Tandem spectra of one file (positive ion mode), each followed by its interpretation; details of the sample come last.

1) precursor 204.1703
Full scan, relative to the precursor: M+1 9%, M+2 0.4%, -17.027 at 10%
s (33-100%) at m/z 72.082 [C4H10N+ (C5H12N2O2 lost)]	116.071 [C5H10NO2+ (C4H12N2 lost)]	187.144 [C9H19N2O2+ (NH3 lost)]	204.170 [precursor].
m (8-33%) at m/z 58.066 [C3H8N+ (C6H14N2O2 lost)]	85.029	88.040 [C3H6NO2+ (C6H16N2 lost)].
w (0-8%) at m/z 60.082	84.081 [C5H10N+ (C4H12N2O2 lost)]	100.112 [C6H14N+ (C3H8N2O2 lost)]	112.112 [C7H14N+ (C2H8N2O2 lost)]	118.123	130.086 [C6H12NO2+ (C3H10N2 lost)]	133.097 [C5H13N2O2+ (C4H9N lost)]	144.119	145.049	155.118 [C8H15N2O+ (CH7NO lost)]	172.144.
Annotation: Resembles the [M+H]+ spectrum of 3-hydroxypropionyl spermidine (NCCCNCCCCNC(=O)CCO, m/z 218.1863); the precursor differs by -CH2. That gives C9H21N3O2 ([M+H]+). Probably one CH2 fewer (demethylated form or lower homolog); the site is not known. The formula is firmer than the structure. It comes off at 0.6 min. Energy setting: 40.

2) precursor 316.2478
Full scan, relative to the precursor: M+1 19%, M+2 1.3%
s (33-100%) at m/z 85.029 [C4H5O2+]	316.248 [precursor].
m (8-33%) at m/z 60.082 [C3H10N+].
w (0-8%) at m/z 57.034 [C3H5O+]	57.071 [C4H9+]	71.086 [C5H11+]	81.070 [C6H9+]	95.086 [C7H11+]	102.092	144.102 [C7H14NO2+ (C10H20O2 lost)]	155.143 [C10H19O+ (C7H15NO3 lost)]	257.174 [C14H25O4+ (C3H9N lost)].
Annotation: Lipid CAR 10:0 (C17H33NO4, [M+H]+), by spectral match. Compound class: acylcarnitine. It comes off at 0.7 min. Energy setting: 40.

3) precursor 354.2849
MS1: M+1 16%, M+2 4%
s (33-100%) at m/z 59.050 [C3H7O+]	103.076 [C5H11O2+].
m (8-33%) at m/z 87.044 [C4H7O2+].
w (0-8%) at m/z 57.071 [C4H9+]	67.909	73.029	88.112	89.060 [C4H9O2+]	152.845	163.132	343.901	351.351.
Annotation: Ion C17H40NO6+, likely [M+NH4]+ of C17H36O6; structure open. Class: Organooxygen compounds. It comes off at 0.3 min. Energy setting: 40.
Chance of each structure for C17H36O6 [M+NH4]+: CCCCOCCOCCOCOCCOCCOCCCC, p=0.28 | other, p=0.72

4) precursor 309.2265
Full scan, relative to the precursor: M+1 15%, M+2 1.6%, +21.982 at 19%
s (33-100%) at m/z 59.050 [C3H7O+].
m (8-33%) at m/z 117.091 [C6H13O2+ (C9H20O4 lost)].
w (0-8%) at m/z 57.034 [C3H5O+]	69.944	70.008	101.060	109.101	175.132	271.036.
Annotation: Ion C15H33O6+, likely [M+H]+ of C15H32O6; structure open. Class: Organooxygen compounds. It comes off at 0.6 min. Energy setting: 40.
Chance of each structure for C15H32O6 [M+H]+: PPG (5), CC(O)COC(C)COC(C)COC(C)COC(C)CO, p=0.28 | CC(O)COCC(C)OC(C)COCC(C)OC(C)CO, p=0.08 | CC(O)COC(C)COCC(C)OCC(C)OCC(C)O, p=0.04 | OCCCOCCCOCCCOCCCOCCCO, p=0.03 | other, p=0.57

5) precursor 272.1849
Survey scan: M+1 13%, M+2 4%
s (33-100%) at m/z 58.066 [C3H8N+]	272.184 [precursor].
m (8-33%) at m/z 81.070 [C6H9+ (C8H17NO4 lost)]	84.081 [C5H10N+ (C9H16O4 lost)]	102.092	103.039	123.117 [C9H15+ (C5H11NO4 lost)]	160.096.
w (0-8%) at m/z 57.071 [C4H9+]	62.061	67.055 [C5H7+]	72.081	79.055 [C6H7+ (C8H19NO4 lost)]	85.065	87.045	95.086 [C7H11+ (C7H15NO4 lost)]	115.039 [C5H7O3+ (C9H19NO lost)]	140.143.
Annotation: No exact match. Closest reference: 2,2,6,6-Tetramethyl-4-piperidinyl methacrylate, C=C(C)C(=O)OC1CC(C)(C)NC(C)(C)C1 ([M+H]+ 226.1802), shifted by +46.0055 (+CH2O2). Ion C14H26NO4+, neutral C14H25NO4. The scaffold is a hypothesis. It comes off at 0.6 min. Energy setting: 40.

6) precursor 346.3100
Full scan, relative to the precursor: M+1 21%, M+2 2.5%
s (33-100%) at m/z 58.066 [C3H8N+]	91.055 [C7H7+]	119.086 [C9H11+]	346.309 [precursor].
m (8-33%) at m/z 105.070 [C8H9+]	133.065 [C9H9O+]	254.248 [C16H32NO+ (C7H8 lost)].
w (0-8%) at m/z 57.071 [C4H9+]	60.082 [C3H10N+]	81.071 [C6H9+]	88.113 [C5H14N+]	100.113 [C6H14N+]	117.070 [C9H9+]	157.006	183.174 [C12H23O+ (C11H17N lost)]	191.143 [C13H19O+ (C10H21N lost)]	212.239 [C14H30N+ (C9H10O lost)]	227.976.
Annotation: Ion formula C23H40NO+; adduct and structure open. Class: Benzene and substituted derivatives. It comes off at 0.7 min. Energy setting: 40.
Chance of each structure for C23H40NO [M]+: CCCCCCCCCCCC(=O)CC[N+](C)(C)Cc1ccccc1 (in silico), p=0.19 | other, p=0.81

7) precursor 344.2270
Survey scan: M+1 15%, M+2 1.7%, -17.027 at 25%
s (33-100%) at m/z 89.060 [C4H9O2+ from *CCOCCO]	133.086 [C6H13O3+ from *CCOCCOCCO]	327.201 [C14H31O8+ (NH3 lost)].
m (8-33%) at m/z 102.092	115.056	177.112	203.108	289.169.
w (0-8%) at m/z 69.083	71.050	88.113	159.082	221.139	239.149	274.145	283.175	327.040	329.189.
Annotation: heptaethylene glycol, OCCOCCOCCOCCOCCOCCOCCO; C14H30O8, [M+NH4]+. No standard was run. Class: Organooxygen compounds. It comes off at 0.6 min. Energy setting: 40.
Chance of each structure for C14H30O8 [M+NH4]+: heptaethylene glycol, OCCOCCOCCOCCOCCOCCOCCO, p=0.92 | other, p=0.08

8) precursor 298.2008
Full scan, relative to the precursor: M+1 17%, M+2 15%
s (33-100%) at m/z 216.123 [C10H18NO4+ (C6H10 lost)].
m (8-33%) at m/z 84.080	99.043	102.090	115.039 [C5H7O3+ (C11H21NO lost)]	159.065 [C7H11O4+ (C9H17N lost)]	268.169 [C15H24O4+•].
w (0-8%) at m/z 55.018	55.020	58.065	58.068	81.069	84.086	87.043	123.116	254.191	283.194.
Annotation: Ion formula C16H28NO4+; adduct and structure open. It comes off at 0.6 min. Energy setting: 40.

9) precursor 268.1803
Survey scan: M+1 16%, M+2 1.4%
s (33-100%) at m/z 268.180 [precursor].
m (8-33%) at m/z 120.081 [C8H10N+ (C9H12N2 lost)]	122.097 [C8H12N+ (C9H10N2 lost)]	130.065 [C9H8N+ (C8H14N2 lost)]	147.092 [C9H11N2+ (C8H11N lost)].
w (0-8%) at m/z 58.066 [C3H8N+]	79.055	94.066 [C6H8N+ (C11H14N2 lost)]	103.054	105.070 [C8H9+ (C9H13N3 lost)]	107.073 [C7H9N+•]	121.089	132.068	132.079	136.062	148.075	238.217	251.154 [C17H19N2+ (NH3 lost)].
Annotation: Ion C17H22N3+, likely [M+H]+ of C17H21N3; structure open. Class: Benzene and substituted derivatives. It comes off at 0.6 min. Energy setting: 40.

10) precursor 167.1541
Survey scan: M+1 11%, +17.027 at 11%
s (33-100%) at m/z 167.154 [precursor].
m (8-33%) at m/z 125.107 [C7H13N2+ (C3H6 lost)]	139.123 [C8H15N2+ (C2H4 lost)].
w (0-8%) at m/z 70.066 [C4H8N+ (C6H11N lost)]	84.960	96.081 [C6H10N+ (C4H9N lost)]	97.076 [C5H9N2+ (C5H10 lost)]	98.060	98.097 [C6H12N+ (C4H7N lost)]	111.092 [C6H11N2+ (C4H8 lost)]	122.096 [C8H12N+ (C2H7N lost)]	123.092 [C7H11N2+ (C3H8 lost)]	124.100	124.112 [C8H14N+ (C2H5N lost)]	125.071	126.128 [C8H16N+ (C2H3N lost)]	138.115	152.130.
Annotation: Ion formula C10H19N2+; adduct and structure open. It comes off at 0.6 min. Energy setting: 40.

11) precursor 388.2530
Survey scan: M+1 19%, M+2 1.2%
s (33-100%) at m/z 89.060 [C4H9O2+]	133.086 [C6H13O3+]	371.227 [C16H35O9+ (NH3 lost)].
m (8-33%) at m/z 58.066	88.113	91.055 [C7H7+]	102.092	115.056	119.086 [C9H11+]	159.082	177.112 [C8H17O4+]	203.109.
w (0-8%) at m/z 71.050	87.045 [C4H7O2+]	90.977	221.137	296.333	327.200.
Annotation: Ion formula C16H38NO9+; adduct and structure open. Class: Organooxygen compounds. It comes off at 0.6 min. Energy setting: 40.

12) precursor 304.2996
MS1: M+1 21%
s (33-100%) at m/z 91.055 [C7H7+]	304.299 [precursor].
m (8-33%) at m/z 58.066 [C3H8N+]	212.237 [C14H30N+ (C7H8 lost)].
w (0-8%) at m/z 70.094	95.923	119.086 [C9H11+ (C12H27N lost)]	253.092.
Annotation: Benzododecinium, CCCCCCCCCCCC[N+](C)(C)Cc1ccccc1 or a close isomer (C21H38N, [M]+). Class: Benzene and substituted derivatives. It comes off at 0.3 min. Energy setting: 40.
Chance of each structure for C21H38N [M]+: Benzododecinium, CCCCCCCCCCCC[N+](C)(C)Cc1ccccc1, p=0.97 | other, p=0.03

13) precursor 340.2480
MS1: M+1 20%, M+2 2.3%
s (33-100%) at m/z 85.029 [C4H5O2+]	340.248 [precursor].
m (8-33%) at m/z 60.082 [C3H10N+].
w (0-8%) at m/z 57.034 [C3H5O+]	58.066	59.050 [C3H7O+]	67.055 [C5H7+]	71.050	79.055	81.071 [C6H9+]	88.112 [C5H14N+]	95.086 [C7H11+]	161.132	202.970	220.981	228.101	281.174	334.962.
Annotation: [M+H]+ of CAR 12:2, C19H33NO4 (rule-based lipid annotation). It comes off at 0.7 min. Energy setting: 40.

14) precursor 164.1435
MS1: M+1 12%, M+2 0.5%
s (33-100%) at m/z 164.143 [precursor].
m (8-33%) at m/z 149.120 [C10H15N+•].
w (0-8%) at m/z 69.941	91.055 [C7H7+ (C4H11N lost)]	106.037	119.086 [C9H11+ (C2H7N lost)]	121.088 [C8H11N+•]	135.104 [C9H13N+•]	146.096	148.112.
Annotation: Ion C11H18N+, likely [M+H]+ of C11H17N; structure open. It comes off at 0.3 min. Energy setting: 40.

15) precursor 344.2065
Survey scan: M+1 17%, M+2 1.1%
s (33-100%) at m/z 73.029 [C3H5O2+]	130.086 [C6H12NO2+]	344.206 [precursor].
m (8-33%) at m/z 81.070 [C6H9+]	84.081 [C5H10N+]	123.117 [C9H15+].
w (0-8%) at m/z 57.071	58.066 [C3H8N+]	67.055	87.045	88.113	89.060	90.056	95.086	115.039 [C5H7O3+]	133.086	156.102	327.201.
Annotation: Ion formula C17H30NO6+; adduct and structure open. It comes off at 0.7 min. Energy setting: 40.

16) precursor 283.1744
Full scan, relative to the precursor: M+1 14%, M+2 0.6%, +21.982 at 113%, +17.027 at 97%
s (33-100%) at m/z 89.060 [C4H9O2+ from *CCOCCO]	133.086 [C6H13O3+ from *CCOCCOCCO].
m (8-33%) at m/z 177.112 [C8H17O4+ from *CCOCCOCCOCCO]	283.177 [precursor].
w (0-8%) at m/z 73.065	87.045 [C4H7O2+ (C8H20O5 lost)]	102.092	103.074	107.070	123.830	195.123 [C8H19O5+ from *OCCOCCOCCOCCO]	239.150 [C10H23O6+ (C2H4O lost)].
Annotation: [M+H]+ of Hexaethylene glycol (C12H26O7); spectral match. OCCOCCOCCOCCOCCOCCO. Class: Organooxygen compounds. It comes off at 0.6 min. Energy setting: 40.

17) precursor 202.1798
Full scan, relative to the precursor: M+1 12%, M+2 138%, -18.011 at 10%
s (33-100%) at m/z 102.092 [C5H12NO+ (C6H12O lost)]	202.179 [precursor].
m (8-33%) at m/z 62.061 [C2H8NO+ (C9H16O lost)]	86.097.
w (0-8%) at m/z 57.071 [C4H9+ (C7H15NO2 lost)]	58.066 [C3H8N+ (C8H16O2 lost)]	72.081	81.070 [C6H9+ (C5H15NO2 lost)]	84.081 [C5H10N+ tetrahydropyridinium (piperidine type)]	85.065 [C5H9O+ (C6H15NO lost)]	99.044	100.112	114.072	116.107	123.116 [C9H15+ (C2H9NO2 lost)]	129.090	145.049	160.075.
Annotation: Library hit: 4-Hydroxy-1-(2-hydroxyethyl)-2,2,6,6-tetramethylpiperidine; C11H23NO2; [M+H]+; CC1(C)CC(O)CC(C)(C)N1CCO. It comes off at 0.6 min. Energy setting: 40.

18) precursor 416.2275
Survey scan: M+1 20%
s (33-100%) at m/z 81.070 [C6H9+]	99.044 [C5H7O2+]	123.117 [C9H15+]	159.065 [C7H11O4+]	202.107 [C9H16NO4+]	216.123 [C10H18NO4+]	416.227 [precursor].
m (8-33%) at m/z 58.066 [C3H8N+]	84.081 [C5H10N+]	88.112 [C5H14N+]	102.092 [C5H12NO+]	115.039 [C5H7O3+]	119.085 [C9H11+]	145.049 [C6H9O4+].
w (0-8%) at m/z 67.055 [C5H7+]	87.045 [C4H7O2+]	89.060 [C4H9O2+]	120.089.
Annotation: Ion C20H34NO8+, likely [M+H]+ of C20H33NO8; structure open. It comes off at 0.6 min. Energy setting: 40.

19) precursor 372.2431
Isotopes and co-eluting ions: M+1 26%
s (33-100%) at m/z 372.243 [precursor].
m (8-33%) at m/z 356.211 [C24H26N3+ (CH4 lost)].
w (0-8%) at m/z 60.082	68.929	73.029	74.097	80.880	88.113	99.044	102.128	123.117	251.154 [C17H19N2+ (C8H11N lost)]	281.694	283.265	328.192	340.181	357.219	360.183.
Annotation: C25H30N3, [M]+: Gentian violet cation or an isomer (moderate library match). CN(C)c1ccc(C(=C2C=CC(=[N+](C)C)C=C2)c2ccc(N(C)C)cc2)cc1. (Benzene and substituted derivatives). It comes off at 0.7 min. Energy setting: 40.

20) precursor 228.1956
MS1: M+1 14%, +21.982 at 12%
s (33-100%) at m/z 55.055 [C4H7+ (C9H19NO2 lost)]	67.055 [C5H7+ (C8H19NO2 lost)]	81.070 [C6H9+ (C7H17NO2 lost)]	95.086 [C7H11+ (C6H15NO2 lost)]	109.101 [C8H13+ (C5H13NO2 lost)]	175.148 [C13H19+ (2 H2O + NH3 lost)].
m (8-33%) at m/z 69.071 [C5H9+ (C8H17NO2 lost)]	83.086 [C6H11+ (C7H15NO2 lost)]	93.070 [C7H9+ (C6H17NO2 lost)]	97.102 [C7H13+ (C6H13NO2 lost)]	119.086 [C9H11+ (C4H15NO2 lost)]	133.101 [C10H13+ (C3H13NO2 lost)]	193.159 [C13H21O+ (H2O + NH3 lost)]	211.169	228.196 [precursor].
w (0-8%) at m/z 79.055 [C6H7+ (C7H19NO2 lost)]	111.081 [C7H11O+ (C6H15NO lost)]	151.148 [C11H19+ (C2H7NO2 lost)].
Annotation: Ion formula C13H26NO2+; adduct and structure open. It comes off at 0.7 min. Energy setting: 40.

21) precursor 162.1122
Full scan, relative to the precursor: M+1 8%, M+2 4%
s (33-100%) at m/z 103.039 [C4H7O3+ (C3H9N lost)]	162.113 [precursor].
m (8-33%) at m/z 60.082 [C3H10N+ (C4H6O3 lost)]	72.081 [C4H10N+ (C3H6O3 lost)]	85.029 [C4H5O2+ (C3H11NO lost)]	100.112 [C6H14N+ (CH2O3 lost)]	102.092 [C5H12NO+ (C2H4O2 lost)]	118.123 [C6H16NO+ (CO2 lost)].
w (0-8%) at m/z 57.034 [C3H5O+ (C4H11NO2 lost)]	58.066 [C3H8N+ (C4H8O3 lost)]	68.909	72.045	73.029 [C3H5O2+ (C4H11NO lost)]	74.097 [C4H12N+ (C3H4O3 lost)]	89.041	116.071	116.088	144.119.
Annotation: Ion formula C7H16NO3+; adduct and structure open. It comes off at 0.6 min. Energy setting: 40.

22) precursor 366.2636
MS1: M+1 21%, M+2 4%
s (33-100%) at m/z 85.029 [C4H5O2+]	366.263 [precursor].
m (8-33%) at m/z 60.082 [C3H10N+]	88.112 [C5H14N+].
w (0-8%) at m/z 57.034 [C3H5O+]	59.050 [C3H7O+]	67.055 [C5H7+]	79.055 [C6H7+]	81.070 [C6H9+]	84.081	91.055	93.070 [C7H9+]	95.086 [C7H11+]	109.101	121.101	163.148	171.138 [C10H19O2+ (C11H17NO2 lost)]	359.034.
Annotation: Ion formula C21H36NO4+; adduct and structure open. Class: Fatty Acyls. It comes off at 0.7 min. Energy setting: 40.

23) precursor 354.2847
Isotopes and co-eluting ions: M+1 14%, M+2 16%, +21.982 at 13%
s (33-100%) at m/z 59.050 [C3H7O+]	103.076 [C5H11O2+].
m (8-33%) at m/z 87.045 [C4H7O2+].
w (0-8%) at m/z 50.026	55.055	57.071 [C4H9+]	60.082	60.891	84.960	85.029 [C4H5O2+]	88.112	97.101	119.070	200.974	352.294.
Annotation: Ion C17H40NO6+, likely [M+NH4]+ of C17H36O6; structure open. Class: Organooxygen compounds. It comes off at 0.7 min. Energy setting: 40.
Chance of each structure for C17H36O6 [M+NH4]+: CCCCOCCOCCOCOCCOCCOCCCC, p=0.28 | other, p=0.72

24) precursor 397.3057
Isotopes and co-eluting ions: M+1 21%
s (33-100%) at m/z 58.066 [C3H8N+]	397.305 [precursor].
m (8-33%) at m/z 81.071 [C6H9+]	84.081 [C5H10N+]	123.117 [C9H15+]	140.143 [C9H18N+].
w (0-8%) at m/z 231.256.
Annotation: Ion formula C22H41N2O4+; adduct and structure open. Class: Fatty Acyls. It comes off at 0.6 min. Energy setting: 40.
Chance of each structure for C22H40N2O4 [M+H]+: bis(2,2,6,6-tetramethylpiperidin-4-yl) butanedioate, CC1(C)CC(OC(=O)CCC(=O)OC2CC(C)(C)NC(C)(C)C2)CC(C)(C)N1, p=0.38 | CC(C(=O)OC1CC(C)(C)NC(C)(C)C1)C(=O)OC1CC(C)(C)NC(C)(C)C1, p=0.05 | CC1(C)CC(OC(=O)C(CC(=O)O)C2CC(C)(C)NC(C)(C)C2)CC(C)(C)N1, p=0.05 | other, p=0.52

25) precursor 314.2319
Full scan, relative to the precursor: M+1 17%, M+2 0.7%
s (33-100%) at m/z 85.029 [C4H5O2+]	314.232 [precursor].
m (8-33%) at m/z 60.082 [C3H10N+].
w (0-8%) at m/z 57.034	57.071	58.066	69.070	81.070	88.113	100.076	135.117 [C10H15+ (C7H17NO4 lost)]	144.102	153.127 [C10H17O+ (C7H15NO3 lost)]	255.159 [C14H23O4+ (C3H9N lost)].
Annotation: C17H32NO4, seen as [M]+: CAR 10:1. (acylcarnitine). It comes off at 0.6 min. Energy setting: 40.

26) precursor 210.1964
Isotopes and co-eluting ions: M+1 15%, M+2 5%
s (33-100%) at m/z 139.123 [C8H15N2+ (C4H9N lost)]	167.154 [C10H19N2+ (C2H5N lost)].
m (8-33%) at m/z 70.066 [C4H8N+ (C8H16N2 lost)]	72.082 [C4H10N+ (C8H14N2 lost)]	97.077 [C5H9N2+ (C7H15N lost)]	98.097 [C6H12N+ (C6H12N2 lost)]	100.113 [C6H14N+ (C6H10N2 lost)]	111.092 [C6H11N2+ (C6H13N lost)]	125.108 [C7H13N2+ (C5H11N lost)]	210.197 [precursor].
w (0-8%) at m/z 58.066	96.082 [C6H10N+ (C6H14N2 lost)]	105.034	122.097 [C8H12N+ (C4H12N2 lost)]	124.112	141.139	165.138	192.102.
Annotation: Ion formula C12H24N3+; adduct and structure open. It comes off at 0.7 min. Energy setting: 40.

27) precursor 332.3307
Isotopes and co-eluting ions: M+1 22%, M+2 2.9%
s (33-100%) at m/z 91.055 [C7H7+]	119.086 [C9H11+]	332.330 [precursor].
m (8-33%) at m/z 58.066 [C3H8N+]	240.268 [C16H34N+ (C7H8 lost)].
w (0-8%) at m/z 65.039	79.055	117.070 [C9H9+]	212.237 [C14H30N+ (C9H12 lost)]	214.253.
Annotation: Ion formula probably C23H42N+. It comes off at 0.6 min. Energy setting: 40.
Chance of each structure for C23H42N [M]+: dodecyl-[(4-ethylphenyl)methyl]-dimethylazanium, CCCCCCCCCCCC[N+](C)(C)Cc1ccc(CC)cc1, p=0.27 | Benzyl-dimethyl-tetradecylammonium, CCCCCCCCCCCCCC[N+](C)(C)Cc1ccccc1, p=0.08 | dodecyl-dimethyl-(1-phenylpropan-2-yl)azanium, CCCCCCCCCCCC[N+](C)(C)C(C)Cc1ccccc1, p=0.06 | other, p=0.59

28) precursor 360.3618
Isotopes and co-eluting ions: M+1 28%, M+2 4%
s (33-100%) at m/z 91.055 [C7H7+]	119.086 [C9H11+]	360.362 [precursor].
m (8-33%) at m/z 58.066 [C3H8N+]	160.097	268.299 [C18H38N+ (C7H8 lost)].
w (0-8%) at m/z 65.039	81.070	84.081 [C5H10N+]	87.044	88.113 [C5H14N+]	103.039	105.070	117.070 [C9H9+]	123.117	133.065	240.268	242.283.
Annotation: Ion C25H46N+, likely [M]+ of C25H46N; structure open. Class: Benzene and substituted derivatives. It comes off at 0.6 min. Energy setting: 40.
Chance of each structure for C25H46N [M]+: (4-ethylphenyl)methyl-dimethyl-tetradecylazanium, CCCCCCCCCCCCCC[N+](C)(C)Cc1ccc(CC)cc1, p=0.49 | Cetalkonium, CCCCCCCCCCCCCCCC[N+](C)(C)Cc1ccccc1, p=0.13 | other, p=0.38

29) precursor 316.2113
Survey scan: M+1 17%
s (33-100%) at m/z 102.092 [C5H12NO+]	316.211 [precursor].
m (8-33%) at m/z 81.070 [C6H9+]	84.081 [C5H10N+]	115.039 [C5H7O3+]	123.117 [C9H15+ (C7H15NO5 lost)]	216.123 [C10H18NO4+ (C6H12O lost)].
w (0-8%) at m/z 58.066 [C3H8N+]	60.081	62.061 [C2H8NO+]	67.055	85.065	95.086	99.044	128.107 [C7H14NO+ (C9H16O4 lost)]	159.065 [C7H11O4+ (C9H19NO lost)]	176.092	184.169.
Annotation: Ion formula C16H30NO5+; adduct and structure open. Class: Fatty Acyls. It comes off at 0.6 min. Energy setting: 40.

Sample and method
Sample origin: Mus musculus
Instrument: Thermo Q Exactive Plus Orbitrap
Study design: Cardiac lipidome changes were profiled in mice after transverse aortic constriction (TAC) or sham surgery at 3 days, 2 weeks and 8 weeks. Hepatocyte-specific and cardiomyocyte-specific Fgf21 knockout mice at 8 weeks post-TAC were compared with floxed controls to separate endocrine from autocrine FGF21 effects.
Material: heart
Treatment: sham surgery (control)
Time: 3 days post-surgery
Method: positive ion mode, reversed phase C18
Genotype: Fgf21 floxed control (wild type)
Dataset: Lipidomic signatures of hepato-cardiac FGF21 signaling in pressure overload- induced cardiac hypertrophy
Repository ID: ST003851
